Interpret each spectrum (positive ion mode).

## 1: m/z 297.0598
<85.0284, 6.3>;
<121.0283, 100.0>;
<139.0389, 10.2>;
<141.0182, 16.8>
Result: The ion is C13H13O8+. RT = 9.7 min.
Chance of each structure for C13H14O9 [M+H-H2O]+: 1-Salicylate glucuronide, O=C(O)c1ccccc1OC1OC(C(=O)O)C(O)C(O)C1O (0.21); Salicylacyl glucuronide, O=C(OC1OC(C(=O)O)C(O)C(O)C1O)c1ccccc1O (0.06); other (0.73)
Annotated peaks: 85.0284 = C4H5O2+; 121.0283 = C7H5O2+; 139.0389 = C7H7O3+; 141.0182 = C6H5O4+

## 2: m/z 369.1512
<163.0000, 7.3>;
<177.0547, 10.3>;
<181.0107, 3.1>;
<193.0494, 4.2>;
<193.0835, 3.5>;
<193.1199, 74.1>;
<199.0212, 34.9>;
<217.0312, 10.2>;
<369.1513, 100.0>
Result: Likely formula C16H26O8 ([M+Na]+, ion C16H26NaO8+). RT = 9.8 min.
Annotated peaks: 163.0000 = C6H4NaO4+; 177.0547 = C10H9O3+; 181.0107 = C6H6NaO5+; 193.0494 = C10H9O4+; 193.0835 = C9H14NaO3+; 193.1199 = C10H18NaO2+; 199.0212 = C6H8NaO6+; 217.0312 = C6H10NaO7+; 369.1513 = precursor

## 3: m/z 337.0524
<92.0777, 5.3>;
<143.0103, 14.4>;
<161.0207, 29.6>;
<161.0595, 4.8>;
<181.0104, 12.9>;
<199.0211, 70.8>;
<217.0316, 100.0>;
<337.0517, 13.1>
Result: Likely formula C13H14O9 ([M+Na]+, ion C13H14NaO9+). Likely class: Organooxygen compounds. RT = 9.6 min.
Chance of each structure for C13H14O9 [M+Na]+: Salicylacyl glucuronide, O=C(OC1OC(C(=O)O)C(O)C(O)C1O)c1ccccc1O (0.43); 1-Salicylate glucuronide, O=C(O)c1ccccc1OC1OC(C(=O)O)C(O)C(O)C1O (0.06); other (0.51)
Annotated peaks: 143.0103 = C7H4NaO2+; 161.0207 = C7H6NaO3+; 161.0595 = C10H9O2+; 181.0104 = C6H6NaO5+; 199.0211 = C6H8NaO6+; 217.0316 = C6H10NaO7+; 337.0517 = precursor

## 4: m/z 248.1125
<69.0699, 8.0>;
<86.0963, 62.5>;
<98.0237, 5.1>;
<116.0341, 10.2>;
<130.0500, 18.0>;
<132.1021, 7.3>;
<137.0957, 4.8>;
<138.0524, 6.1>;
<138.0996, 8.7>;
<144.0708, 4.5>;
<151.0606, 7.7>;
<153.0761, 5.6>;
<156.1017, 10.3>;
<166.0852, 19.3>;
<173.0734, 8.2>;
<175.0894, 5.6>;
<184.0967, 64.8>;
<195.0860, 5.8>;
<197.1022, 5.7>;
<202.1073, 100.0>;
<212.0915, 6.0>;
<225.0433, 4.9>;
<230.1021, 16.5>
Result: Likely formula C10H17NO6 ([M+H]+, ion C10H18NO6+). Likely class: Carboxylic acids and derivatives. RT = 9.6 min.
Chance of each structure for C10H17NO6 [M+H]+: CCC(C)C(NC(=O)C(O)CC(=O)O)C(=O)O (in silico) (0.16); CCC(C)C(NC(=O)CC(O)C(=O)O)C(=O)O (0.05); other (0.79)
Annotated peaks: 69.0699 = C5H9+; 86.0963 = C5H12N+; 98.0237 = C4H4NO2+; 116.0341 = C4H6NO3+; 130.0500 = C5H8NO3+; 132.1021 = C6H14NO2+; 137.0957 = C9H13O+; 151.0606 = C5H11O5+ (C5H7NO lost); 153.0761 = C5H13O5+ (C5H5NO lost); 156.1017 = C8H14NO2+ (C2H4O4 lost); 166.0852 = C9H12NO2+ (CH6O4 lost); 184.0967 = C9H14NO3+ (CH2O2 + H2O lost); 195.0860 = C7H15O6+ (C3H3N lost); 202.1073 = C9H16NO4+ (CH2O2 lost); 212.0915 = C10H14NO4+ (2 H2O lost); 230.1021 = C10H16NO5+ (H2O lost)

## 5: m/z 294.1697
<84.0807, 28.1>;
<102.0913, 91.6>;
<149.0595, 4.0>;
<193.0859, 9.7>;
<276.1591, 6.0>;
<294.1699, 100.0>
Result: The ion is C16H24NO4+. RT = 9.9 min.
Annotated peaks: 84.0807 = C5H10N+; 102.0913 = C5H12NO+; 149.0595 = C9H9O2+; 193.0859 = C11H13O3+; 276.1591 = C16H22NO3+ (H2O lost); 294.1699 = precursor

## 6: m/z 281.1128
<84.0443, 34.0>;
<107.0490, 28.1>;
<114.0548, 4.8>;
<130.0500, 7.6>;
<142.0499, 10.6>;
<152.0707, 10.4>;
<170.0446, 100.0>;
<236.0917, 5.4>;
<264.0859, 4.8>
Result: Likely formula C13H16N2O5 ([M+H]+, ion C13H17N2O5+). Likely class: Carboxylic acids and derivatives. RT = 9.8 min.
Chance of each structure for C13H16N2O5 [M+H]+: 5-amino-5-oxo-2-[(2-phenoxyacetyl)amino]pentanoic acid, NC(=O)CCC(NC(=O)COc1ccccc1)C(=O)O (in silico) (0.22); other (0.78)
Annotated peaks: 84.0443 = C4H6NO+; 107.0490 = C7H7O+; 114.0548 = C5H8NO2+; 130.0500 = C5H8NO3+; 142.0499 = C6H8NO3+; 152.0707 = C8H10NO2+; 170.0446 = C7H8NO4+; 236.0917 = C12H14NO4+ (CH3NO lost); 264.0859 = C13H14NO5+ (NH3 lost)

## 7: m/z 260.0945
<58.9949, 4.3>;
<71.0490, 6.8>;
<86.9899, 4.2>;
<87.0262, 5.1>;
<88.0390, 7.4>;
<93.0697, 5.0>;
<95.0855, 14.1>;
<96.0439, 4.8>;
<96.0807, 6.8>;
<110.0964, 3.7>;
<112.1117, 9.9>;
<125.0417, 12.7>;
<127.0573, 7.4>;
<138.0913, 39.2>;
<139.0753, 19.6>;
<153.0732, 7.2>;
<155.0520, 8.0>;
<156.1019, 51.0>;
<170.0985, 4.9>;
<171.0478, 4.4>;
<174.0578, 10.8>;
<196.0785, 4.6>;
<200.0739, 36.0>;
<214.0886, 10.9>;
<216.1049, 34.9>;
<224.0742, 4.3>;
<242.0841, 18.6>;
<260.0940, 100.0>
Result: The ion is C11H18NO4S+. RT = 9.6 min.
Annotated peaks: 58.9949 = C2H3S+; 71.0490 = C4H7O+; 86.9899 = C3H3OS+; 87.0262 = C4H7S+; 88.0390 = C3H6NO2+; 93.0697 = C7H9+; 95.0855 = C7H11+; 96.0439 = C5H6NO+; 96.0807 = C6H10N+; 110.0964 = C7H12N+; 112.1117 = C7H14N+; 125.0417 = C7H9S+; 127.0573 = C7H11S+; 138.0913 = C8H12NO+; 139.0753 = C8H11O2+; 153.0732 = C9H13S+; 155.0520 = C8H11OS+; 156.1019 = C8H14NO2+; 171.0478 = C8H11O2S+ (C3H7NO2 lost); 174.0578 = C7H12NO2S+ (C4H6O2 lost); 196.0785 = C10H14NOS+ (CH2O2 + H2O lost); 200.0739 = C9H14NO2S+ (C2H4O2 lost); 214.0886 = C10H16NO2S+ (CH2O2 lost); 216.1049 = C10H18NO2S+ (CO2 lost); 224.0742 = C11H14NO2S+ (2 H2O lost); 242.0841 = C11H16NO3S+ (H2O lost); 260.0940 = precursor

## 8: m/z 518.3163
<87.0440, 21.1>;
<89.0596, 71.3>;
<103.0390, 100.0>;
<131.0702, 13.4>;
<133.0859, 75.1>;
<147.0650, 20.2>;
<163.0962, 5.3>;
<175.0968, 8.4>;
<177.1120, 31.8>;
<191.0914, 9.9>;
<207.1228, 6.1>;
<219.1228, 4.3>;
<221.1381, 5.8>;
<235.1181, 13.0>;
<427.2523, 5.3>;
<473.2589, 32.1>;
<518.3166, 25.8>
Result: Likely formula C22H44O12 ([M+NH4]+, ion C22H48NO12+). Likely class: Carboxylic acids and derivatives. RT = 9.7 min.
Chance of each structure for C22H44O12 [M+NH4]+: CCOC(=O)COCCOCCOCCOCCOCCOCCOCCOCCOCCO (in silico) (0.20); COC(=O)CCOCCOCCOCCOCCOCCOCCOCCOCCOCCO (0.03); other (0.77)
Annotated peaks: 87.0440 = C4H7O2+; 89.0596 = C4H9O2+; 103.0390 = C4H7O3+; 131.0702 = C6H11O3+; 133.0859 = C6H13O3+; 147.0650 = C6H11O4+; 163.0962 = C7H15O4+; 175.0968 = C8H15O4+; 177.1120 = C8H17O4+; 191.0914 = C8H15O5+; 207.1228 = C9H19O5+; 219.1228 = C10H19O5+; 221.1381 = C10H21O5+; 235.1181 = C10H19O6+; 427.2523 = C19H39O10+ (C3H9NO2 lost); 473.2589 = C20H41O12+ (C2H7N lost); 518.3166 = precursor

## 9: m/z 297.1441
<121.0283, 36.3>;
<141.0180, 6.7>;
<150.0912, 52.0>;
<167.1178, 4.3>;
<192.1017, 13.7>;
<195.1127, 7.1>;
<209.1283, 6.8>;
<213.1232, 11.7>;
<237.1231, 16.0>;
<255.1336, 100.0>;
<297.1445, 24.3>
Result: Likely formula C14H20N2O5 ([M+H]+, ion C14H21N2O5+). Likely class: Carboxylic acids and derivatives. RT = 9.7 min.
Annotated peaks: 121.0283 = C7H5O2+; 141.0180 = C6H5O4+; 150.0912 = C9H12NO+; 167.1178 = C9H15N2O+; 192.1017 = C11H14NO2+; 195.1127 = C10H15N2O2+; 209.1283 = C11H17N2O2+ (C3H4O3 lost); 213.1232 = C10H17N2O3+ (C4H4O2 lost); 237.1231 = C12H17N2O3+ (C2H4O2 lost); 255.1336 = C12H19N2O4+ (C2H2O lost); 297.1445 = precursor

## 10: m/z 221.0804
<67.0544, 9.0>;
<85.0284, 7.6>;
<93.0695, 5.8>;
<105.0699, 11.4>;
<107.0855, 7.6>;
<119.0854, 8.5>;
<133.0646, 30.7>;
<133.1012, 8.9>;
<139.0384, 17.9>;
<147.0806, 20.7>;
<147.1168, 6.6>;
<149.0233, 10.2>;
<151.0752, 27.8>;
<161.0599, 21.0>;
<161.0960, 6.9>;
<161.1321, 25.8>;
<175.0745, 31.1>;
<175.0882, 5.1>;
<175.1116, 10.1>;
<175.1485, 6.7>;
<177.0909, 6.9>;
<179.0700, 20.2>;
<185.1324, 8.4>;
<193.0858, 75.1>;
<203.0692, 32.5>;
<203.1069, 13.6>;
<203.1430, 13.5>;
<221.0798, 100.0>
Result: The ion is C12H13O4+. RT = 9.8 min.
Annotated peaks: 67.0544 = C5H7+; 85.0284 = C4H5O2+; 93.0695 = C7H9+; 105.0699 = C8H9+; 107.0855 = C8H11+; 119.0854 = C9H11+; 133.0646 = C9H9O+ (C3H4O3 lost); 133.1012 = C10H13+ (C2O4 lost); 139.0384 = C7H7O3+ (C5H6O lost); 147.0806 = C10H11O+ (C2H2O3 lost); 149.0233 = C8H5O3+ (C4H8O lost); 151.0752 = C9H11O2+ (C3H2O2 lost); 161.0599 = C10H9O2+ (C2H4O2 lost); 175.0745 = C11H11O2+ (CH2O2 lost); 177.0909 = C11H13O2+ (CO2 lost); 179.0700 = C10H11O3+ (C2H2O lost); 193.0858 = C11H13O3+ (CO lost); 221.0798 = precursor

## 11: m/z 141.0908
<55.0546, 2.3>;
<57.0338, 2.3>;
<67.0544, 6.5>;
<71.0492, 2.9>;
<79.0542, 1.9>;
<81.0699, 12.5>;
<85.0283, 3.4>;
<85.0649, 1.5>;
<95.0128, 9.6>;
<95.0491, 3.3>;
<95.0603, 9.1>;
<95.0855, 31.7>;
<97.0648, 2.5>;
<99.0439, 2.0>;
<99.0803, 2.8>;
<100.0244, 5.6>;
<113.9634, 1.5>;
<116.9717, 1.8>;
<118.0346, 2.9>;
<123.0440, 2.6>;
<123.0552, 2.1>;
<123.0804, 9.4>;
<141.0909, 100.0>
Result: The ion is C8H13O2+. RT = 9.8 min.
Annotated peaks: 55.0546 = C4H7+ (C4H6O2 lost); 57.0338 = C3H5O+ (C5H8O lost); 67.0544 = C5H7+ (C3H6O2 lost); 71.0492 = C4H7O+ (C4H6O lost); 79.0542 = C6H7+ (C2H6O2 lost); 81.0699 = C6H9+ (C2H4O2 lost); 85.0283 = C4H5O2+ (C4H8 lost); 85.0649 = C5H9O+ (C3H4O lost); 95.0491 = C6H7O+ (C2H6O lost); 95.0855 = C7H11+ (CH2O2 lost); 99.0439 = C5H7O2+ (C3H6 lost); 99.0803 = C6H11O+ (C2H2O lost); 123.0804 = C8H11O+ (H2O lost); 141.0909 = precursor

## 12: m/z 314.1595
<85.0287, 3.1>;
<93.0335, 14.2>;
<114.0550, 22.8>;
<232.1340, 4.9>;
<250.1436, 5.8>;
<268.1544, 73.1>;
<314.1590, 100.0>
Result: Likely formula C15H23NO6 ([M+H]+, ion C15H24NO6+). Likely class: Carboxylic acids and derivatives. RT = 9.7 min.
Chance of each structure for C15H23NO6 [M+H]+: CC(=CCCC(C)C(=O)O)C1CNC(C(=O)O)C1CC(=O)O (0.16); other (0.84)
Annotated peaks: 85.0287 = C4H5O2+; 93.0335 = C6H5O+; 114.0550 = C5H8NO2+; 232.1340 = C14H18NO2+ (CH6O4 lost); 250.1436 = C14H20NO3+ (CH2O2 + H2O lost); 268.1544 = C14H22NO4+ (CH2O2 lost); 314.1590 = precursor

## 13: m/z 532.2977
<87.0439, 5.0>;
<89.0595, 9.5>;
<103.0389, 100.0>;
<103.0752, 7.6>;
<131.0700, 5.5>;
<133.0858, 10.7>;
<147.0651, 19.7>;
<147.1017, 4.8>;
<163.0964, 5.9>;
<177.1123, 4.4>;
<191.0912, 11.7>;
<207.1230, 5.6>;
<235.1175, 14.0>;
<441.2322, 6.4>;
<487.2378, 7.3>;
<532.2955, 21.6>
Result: Likely formula C22H42O13 ([M+NH4]+, ion C22H46NO13+). Likely class: Carboxylic acids and derivatives. RT = 9.7 min.
Chance of each structure for C22H42O13 [M+NH4]+: COC(=O)CCOCCOCCOCCOCCOCCOCCOCCOCCOCC(=O)O (0.21); O=CCOCCOCCOCCOCCOCCOCCOCCOCCOCCOCC(=O)O (0.18); COC(=O)COCCOCCOCCOCCOCCOCCOCCOCCOCC(=O)OC (0.06); CC(=O)OCCOCCOCCOCCOCCOCCOCCOCCOCCOCC(=O)O (0.06); other (0.49)
Annotated peaks: 87.0439 = C4H7O2+; 89.0595 = C4H9O2+; 103.0389 = C4H7O3+; 103.0752 = C5H11O2+; 131.0700 = C6H11O3+; 133.0858 = C6H13O3+; 147.0651 = C6H11O4+; 147.1017 = C7H15O3+; 163.0964 = C7H15O4+; 177.1123 = C8H17O4+; 191.0912 = C8H15O5+; 207.1230 = C9H19O5+; 235.1175 = C10H19O6+; 441.2322 = C19H37O11+ (C3H9NO2 lost); 487.2378 = C20H39O13+ (C2H7N lost); 532.2955 = precursor

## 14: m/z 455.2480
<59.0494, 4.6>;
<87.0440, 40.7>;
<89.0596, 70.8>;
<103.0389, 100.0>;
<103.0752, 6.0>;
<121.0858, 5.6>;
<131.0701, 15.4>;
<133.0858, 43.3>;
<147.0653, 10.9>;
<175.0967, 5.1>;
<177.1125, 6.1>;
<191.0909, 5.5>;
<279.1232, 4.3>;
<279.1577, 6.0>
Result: The ion is C20H39O11+. RT = 9.7 min.
Chance of each structure for C20H38O11 [M+H]+: O=C1COCCOCCOCCOCCOCCOCCOCCOCCOCCO1 (in silico) (0.13); COC(=O)CCOCCOCCOCCOCCOCCOCCOCCC(=O)OC (0.09); other (0.78)
Annotated peaks: 59.0494 = C3H7O+; 87.0440 = C4H7O2+; 89.0596 = C4H9O2+; 103.0389 = C4H7O3+; 103.0752 = C5H11O2+; 121.0858 = C5H13O3+; 131.0701 = C6H11O3+; 133.0858 = C6H13O3+; 147.0653 = C6H11O4+; 175.0967 = C8H15O4+; 177.1125 = C8H17O4+; 191.0909 = C8H15O5+

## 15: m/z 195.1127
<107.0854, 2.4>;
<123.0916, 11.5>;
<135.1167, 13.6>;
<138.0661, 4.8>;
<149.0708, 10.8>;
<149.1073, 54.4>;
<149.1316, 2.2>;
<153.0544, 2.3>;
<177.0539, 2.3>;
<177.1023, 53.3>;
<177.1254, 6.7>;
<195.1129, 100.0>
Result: The ion is C10H15N2O2+. RT = 9.7 min.
Annotated peaks: 107.0854 = C8H11+ (C2H4N2O2 lost); 123.0916 = C7H11N2+ (C3H4O2 lost); 149.0708 = C8H9N2O+ (C2H6O lost); 149.1073 = C9H13N2+ (CH2O2 lost); 177.1023 = C10H13N2O+ (H2O lost); 195.1129 = precursor

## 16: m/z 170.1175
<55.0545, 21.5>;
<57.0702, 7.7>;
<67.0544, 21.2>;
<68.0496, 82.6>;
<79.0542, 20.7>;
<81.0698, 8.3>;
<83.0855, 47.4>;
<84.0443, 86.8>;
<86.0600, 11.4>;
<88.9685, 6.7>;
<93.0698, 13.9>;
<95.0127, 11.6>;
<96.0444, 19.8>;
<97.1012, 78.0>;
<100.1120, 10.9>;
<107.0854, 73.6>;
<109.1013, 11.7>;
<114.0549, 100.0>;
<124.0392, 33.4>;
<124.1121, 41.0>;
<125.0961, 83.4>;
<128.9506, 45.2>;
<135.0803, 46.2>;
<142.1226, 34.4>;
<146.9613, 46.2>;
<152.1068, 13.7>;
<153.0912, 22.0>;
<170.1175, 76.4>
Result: Likely formula C9H15NO2 ([M+H]+, ion C9H16NO2+). RT = 9.7 min.
Chance of each structure for C9H15NO2 [M+H]+: 5-pentanoylpyrrolidin-2-one, CCCCC(=O)C1CCC(=O)N1 (0.05); 5-(2-methylbutanoyl)pyrrolidin-2-one, CCC(C)C(=O)C1CCC(=O)N1 (0.05); other (0.90)
Annotated peaks: 55.0545 = C4H7+; 57.0702 = C4H9+; 67.0544 = C5H7+; 68.0496 = C4H6N+; 79.0542 = C6H7+ (C3H9NO2 lost); 81.0698 = C6H9+ (C3H7NO2 lost); 83.0855 = C6H11+ (C3H5NO2 lost); 84.0443 = C4H6NO+ (C5H10O lost); 86.0600 = C4H8NO+ (C5H8O lost); 93.0698 = C7H9+ (C2H7NO2 lost); 96.0444 = C5H6NO+ (C4H10O lost); 97.1012 = C7H13+ (C2H3NO2 lost); 100.1120 = C6H14N+ (C3H2O2 lost); 107.0854 = C8H11+ (CH5NO2 lost); 109.1013 = C8H13+ (CH3NO2 lost); 114.0549 = C5H8NO2+ (C4H8 lost); 124.1121 = C8H14N+ (CH2O2 lost); 125.0961 = C8H13O+ (CH3NO lost); 135.0803 = C9H11O+ (H2O + NH3 lost); 142.1226 = C8H16NO+ (CO lost); 152.1068 = C9H14NO+ (H2O lost); 153.0912 = C9H13O2+ (NH3 lost); 170.1175 = precursor

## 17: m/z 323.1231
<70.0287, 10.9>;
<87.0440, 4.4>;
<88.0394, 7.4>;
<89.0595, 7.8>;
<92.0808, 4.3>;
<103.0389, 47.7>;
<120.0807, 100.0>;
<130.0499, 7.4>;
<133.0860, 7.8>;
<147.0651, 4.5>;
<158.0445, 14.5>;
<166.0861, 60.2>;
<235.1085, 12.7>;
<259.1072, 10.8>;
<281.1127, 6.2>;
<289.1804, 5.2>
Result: Likely formula C15H18N2O6 ([M+H]+, ion C15H19N2O6+). Likely class: Carboxylic acids and derivatives. RT = 9.8 min.
Chance of each structure for C15H18N2O6 [M+H]+: CC(=O)NC(CC(=O)O)C(=O)NC(Cc1ccccc1)C(=O)O (in silico) (0.21); other (0.79)
Annotated peaks: 70.0287 = C3H4NO+; 87.0440 = C4H7O2+; 88.0394 = C3H6NO2+; 89.0595 = C4H9O2+; 103.0389 = C4H7O3+; 120.0807 = C8H10N+; 130.0499 = C5H8NO3+; 133.0860 = C6H13O3+; 147.0651 = C6H11O4+; 158.0445 = C6H8NO4+; 166.0861 = C9H12NO2+; 235.1085 = C12H15N2O3+ (C3H4O3 lost); 259.1072 = C14H15N2O3+ (CH2O2 + H2O lost); 281.1127 = C13H17N2O5+ (C2H2O lost)

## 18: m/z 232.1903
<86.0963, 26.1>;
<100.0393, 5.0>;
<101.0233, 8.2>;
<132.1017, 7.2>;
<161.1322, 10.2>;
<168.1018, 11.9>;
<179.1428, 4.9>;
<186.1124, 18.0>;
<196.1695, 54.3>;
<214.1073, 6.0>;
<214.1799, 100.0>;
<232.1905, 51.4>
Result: Likely formula C12H25NO3 ([M+H]+, ion C12H26NO3+). RT = 9.7 min.
Annotated peaks: 86.0963 = C5H12N+; 100.0393 = C4H6NO2+; 101.0233 = C4H5O3+; 132.1017 = C6H14NO2+; 161.1322 = C12H17+ (H9NO3 lost); 179.1428 = C12H19O+ (2 H2O + NH3 lost); 196.1695 = C12H22NO+ (2 H2O lost); 214.1799 = C12H24NO2+ (H2O lost); 232.1905 = precursor

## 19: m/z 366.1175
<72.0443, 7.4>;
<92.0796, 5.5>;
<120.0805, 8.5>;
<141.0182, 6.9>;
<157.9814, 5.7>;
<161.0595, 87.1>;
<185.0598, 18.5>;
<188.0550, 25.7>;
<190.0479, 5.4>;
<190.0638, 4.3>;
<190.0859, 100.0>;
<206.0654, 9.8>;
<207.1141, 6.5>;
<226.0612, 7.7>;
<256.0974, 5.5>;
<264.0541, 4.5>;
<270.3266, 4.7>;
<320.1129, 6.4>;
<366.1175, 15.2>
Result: Best ion formula, uncertain: C17H20NO8+. RT = 9.6 min.
Annotated peaks: 72.0443 = C3H6NO+; 120.0805 = C8H10N+; 141.0182 = C6H5O4+; 161.0595 = C10H9O2+; 185.0598 = C12H9O2+; 188.0550 = C7H10NO5+; 190.0859 = C11H12NO2+; 206.0654 = C7H12NO6+; 256.0974 = C15H14NO3+; 320.1129 = C16H18NO6+ (CH2O2 lost); 366.1175 = precursor

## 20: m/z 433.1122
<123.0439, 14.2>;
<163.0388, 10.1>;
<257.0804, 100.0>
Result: The ion is C21H21O10+. Likely class: Isoflavonoids. RT = 9.8 min.
Annotated peaks: 123.0439 = C7H7O2+; 163.0388 = C9H7O3+; 257.0804 = C15H13O4+

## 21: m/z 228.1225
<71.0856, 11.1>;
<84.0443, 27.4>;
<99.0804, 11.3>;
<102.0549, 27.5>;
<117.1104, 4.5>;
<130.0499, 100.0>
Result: The ion is C11H18NO4+. Likely class: Carboxylic acids and derivatives. RT = 9.8 min.
Annotated peaks: 71.0856 = C5H11+; 84.0443 = C4H6NO+; 99.0804 = C6H11O+; 102.0549 = C4H8NO2+; 130.0499 = C5H8NO3+ (C6H10O lost)

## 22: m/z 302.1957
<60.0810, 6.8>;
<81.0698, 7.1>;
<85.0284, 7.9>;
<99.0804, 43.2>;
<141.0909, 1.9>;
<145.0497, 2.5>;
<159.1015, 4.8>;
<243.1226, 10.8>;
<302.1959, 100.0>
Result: Likely formula C15H27NO5 ([M+H]+, ion C15H28NO5+). RT = 9.7 min.
Chance of each structure for C15H27NO5 [M+H]+: CC1CCCC(CC(=O)OC(CC(=O)[O-])C[N+](C)(C)C)O1 (in silico) (0.12); CCC1CCC(CC(=O)OC(CC(=O)[O-])C[N+](C)(C)C)O1 (in silico) (0.03); other (0.85)
Annotated peaks: 60.0810 = C3H10N+; 81.0698 = C6H9+; 85.0284 = C4H5O2+; 99.0804 = C6H11O+; 141.0909 = C8H13O2+; 145.0497 = C6H9O4+; 159.1015 = C8H15O3+; 243.1226 = C12H19O5+ (C3H9N lost); 302.1959 = precursor

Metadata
Organism or sample type: Homo sapiens
Method: LC-MS/MS positive, data-dependent MS2 setting IE1
Treatment: nonsmokers
Material: urine
Data set: Metabolomic Profiling of Biological Reference Materials using a Multi-Platform High Resolution Mass Spectrometric Approach
